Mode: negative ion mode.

MsmsSpectrum(spectrumId="F1", precursor=417.2125, z="1-", moz=np.array([59.0139, 87.0087, 87.9753, 93.9856, 97.0656, 125.0631]), h=np.array([1000, 207, 161, 142, 178, 148]), assignment=["C2H3O2-", "C3H3O3-", "", "", "C6H9O-", ""])
ID: Ion formula C20H33O9-; adduct and structure open. It comes off at 217 s. Collision energy 30.

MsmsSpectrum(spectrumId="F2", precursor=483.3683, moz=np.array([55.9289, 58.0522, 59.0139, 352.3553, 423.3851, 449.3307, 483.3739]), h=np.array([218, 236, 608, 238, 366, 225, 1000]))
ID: Unknown. It comes off at 215 s. Collision energy 30.

MsmsSpectrum(spectrumId="F3", precursor=257.1757, z="1-", moz=np.array([83.0503, 87.0088, 153.0932, 257.1736]), h=np.array([660, 1000, 764, 733]), assignment=["C5H7O-", "C3H3O3-", "", "C14H25O4- (precursor)"])
ID: Ion formula C14H25O4-; adduct and structure open. It comes off at 216 s. Collision energy 30.

MsmsSpectrum(spectrumId="F4", precursor=389.1813, z="1-", moz=np.array([59.0138, 87.0088, 146.1134, 198.8042]), h=np.array([1000, 64, 55, 63]), assignment=["C2H3O2-", "C3H3O3-", "", ""])
ID: Ion formula C18H29O9-; adduct and structure open. It comes off at 217 s. Collision energy 30.

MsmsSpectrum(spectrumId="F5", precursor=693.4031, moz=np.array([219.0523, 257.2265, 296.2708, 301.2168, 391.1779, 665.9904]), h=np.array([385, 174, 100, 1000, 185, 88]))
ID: No confident match or formula. It comes off at 217 s. Collision energy 30.

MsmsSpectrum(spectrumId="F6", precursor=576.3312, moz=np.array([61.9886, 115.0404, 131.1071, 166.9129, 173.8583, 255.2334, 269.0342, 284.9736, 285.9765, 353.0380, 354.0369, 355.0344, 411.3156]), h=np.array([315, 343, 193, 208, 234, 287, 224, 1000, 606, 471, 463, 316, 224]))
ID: No confident match or formula. It comes off at 217 s. Collision energy 30.

MsmsSpectrum(spectrumId="F7", precursor=343.2121, z="1-", moz=np.array([59.0139, 87.0092, 101.0941, 113.0611, 222.8443, 292.8464, 300.0411, 304.0206]), h=np.array([1000, 362, 233, 365, 223, 250, 264, 230]), assignment=["C2H3O2-", "C3H3O3-", "", "C6H9O2-", "", "", "", ""])
ID: Ion formula C18H31O6-; adduct and structure open. It comes off at 219 s. Collision energy 30.

MsmsSpectrum(spectrumId="F8", precursor=369.3005, z="1-", moz=np.array([59.0139, 87.0089, 157.8171, 202.1673, 351.2906, 369.3014]), h=np.array([139, 46, 40, 45, 140, 1000]), assignment=["C2H3O2-", "C3H3O3-", "", "", "C22H39O3-", "C22H41O4- (precursor)"])
ID: Ion formula C22H41O4-; adduct and structure open. It comes off at 215 s. Collision energy 30.

MsmsSpectrum(spectrumId="F9", precursor=331.1397, z="1-", moz=np.array([59.0138, 87.0090, 97.0663, 112.9686, 271.1181]), h=np.array([1000, 121, 113, 94, 144]), assignment=["C2H3O2-", "C3H3O3-", "C6H9O-", "", "C13H19O6-"])
ID: Ion formula C15H23O8-; adduct and structure open. It comes off at 215 s. Collision energy 30.

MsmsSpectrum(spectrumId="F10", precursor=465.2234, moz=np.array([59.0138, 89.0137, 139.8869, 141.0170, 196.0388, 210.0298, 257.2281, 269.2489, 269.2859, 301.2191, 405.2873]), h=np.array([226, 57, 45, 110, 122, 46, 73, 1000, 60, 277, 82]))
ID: Not annotated. It comes off at 217 s. Collision energy 30.

MsmsSpectrum(spectrumId="F11", precursor=297.2434, z="1-", moz=np.array([57.0345, 59.0139, 83.0502, 87.0087, 97.0659, 215.0920, 225.2225, 253.1816, 253.2181, 253.2531, 279.2329, 297.2436]), h=np.array([7, 22, 8, 10, 5, 11, 7, 8, 6, 29, 12, 1000]), assignment=["C3H5O-", "C2H3O2-", "C5H7O-", "C3H3O3-", "C6H9O-", "", "C15H29O-", "C15H25O3-", "C16H29O2-", "C17H33O-", "C18H31O2-", "C18H33O3- (precursor)"])
ID: Ion formula C18H33O3-; adduct and structure open. It comes off at 216 s. Collision energy 30.

MsmsSpectrum(spectrumId="F12", precursor=273.0979, z="1-", moz=np.array([51.9675, 59.0138, 87.0089, 169.0865, 184.1072, 213.0772, 269.0955, 273.0989]), h=np.array([198, 1000, 581, 214, 229, 935, 202, 593]), assignment=["", "C2H3O2-", "C3H3O3-", "C9H13O3-", "", "C10H13O5-", "", "C12H17O7- (precursor)"])
ID: Ion formula C12H17O7-; adduct and structure open. It comes off at 215 s. Collision energy 30.

MsmsSpectrum(spectrumId="F13", precursor=344.2803, z="1-", moz=np.array([59.0139, 86.0245, 199.0914, 225.0891, 282.2447]), h=np.array([616, 384, 253, 256, 1000]), assignment=["C2H3O2-", "C3H4NO2-", "", "", "C17H32NO2-"])
ID: Ion formula C19H38NO4-; adduct and structure open. It comes off at 218 s. Collision energy 30.

MsmsSpectrum(spectrumId="F14", precursor=404.3015, z="1-", moz=np.array([56.9216, 57.0346, 59.0139, 60.0172, 86.0248, 282.2432, 283.2473, 313.2594]), h=np.array([96, 113, 1000, 141, 200, 184, 532, 185]), assignment=["", "C3H5O-", "C2H3O2-", "", "C3H4NO2-", "C17H32NO2-", "", ""])
ID: Ion formula C21H42NO6-; adduct and structure open. This ion alone may not settle the call. It comes off at 218 s. Collision energy 30.

MsmsSpectrum(spectrumId="F15", precursor=285.2068, z="1-", moz=np.array([59.0139, 87.0085, 89.8737, 267.1973, 285.2076]), h=np.array([469, 176, 123, 278, 1000]), assignment=["C2H3O2-", "C3H3O3-", "", "C16H27O3-", "C16H29O4- (precursor)"])
ID: Ion formula C16H29O4-; adduct and structure open. It comes off at 219 s. Collision energy 30.

MsmsSpectrum(spectrumId="F16", precursor=259.1550, z="1-", moz=np.array([57.0346, 59.0138, 87.0085, 259.1556]), h=np.array([264, 935, 1000, 627]), assignment=["C3H5O-", "C2H3O2-", "C3H3O3-", "C13H23O5- (precursor)"])
ID: Ion formula C13H23O5-; adduct and structure open. It comes off at 219 s. Collision energy 30.

MsmsSpectrum(spectrumId="F17", precursor=357.1916, z="1-", moz=np.array([59.0139, 87.0090, 143.0730, 297.2436]), h=np.array([1000, 850, 603, 415]), assignment=["C2H3O2-", "C3H3O3-", "", ""])
ID: Ion formula C18H29O7-; adduct and structure open. It comes off at 217 s. Collision energy 30.

MsmsSpectrum(spectrumId="F18", precursor=257.1029, z="1-", moz=np.array([57.0347, 59.0140, 63.9969, 87.0088, 127.0402, 153.0920, 155.0721, 166.9764, 257.1045]), h=np.array([562, 754, 362, 740, 460, 931, 563, 480, 1000]), assignment=["C3H5O-", "C2H3O2-", "", "C3H3O3-", "C6H7O3-", "C9H13O2-", "C8H11O3-", "", "C12H17O6- (precursor)"])
ID: Ion formula C12H17O6-; adduct and structure open. It comes off at 217 s. Collision energy 30.

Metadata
Organism: Caenorhabditis elegans
Mass spectrometer: Thermo Orbitrap ID-X Tribrid
Study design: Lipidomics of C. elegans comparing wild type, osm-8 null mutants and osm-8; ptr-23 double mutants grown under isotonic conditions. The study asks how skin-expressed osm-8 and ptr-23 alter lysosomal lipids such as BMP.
Sample: medium: NGM plates with OP50, 51 mM NaCl; method: negative mode lipidomics, C18; material: whole worms (day 1 adults); time: day 1 adult; genotype: osm-8(dr170) ptr-23(dr180) double mutant
Data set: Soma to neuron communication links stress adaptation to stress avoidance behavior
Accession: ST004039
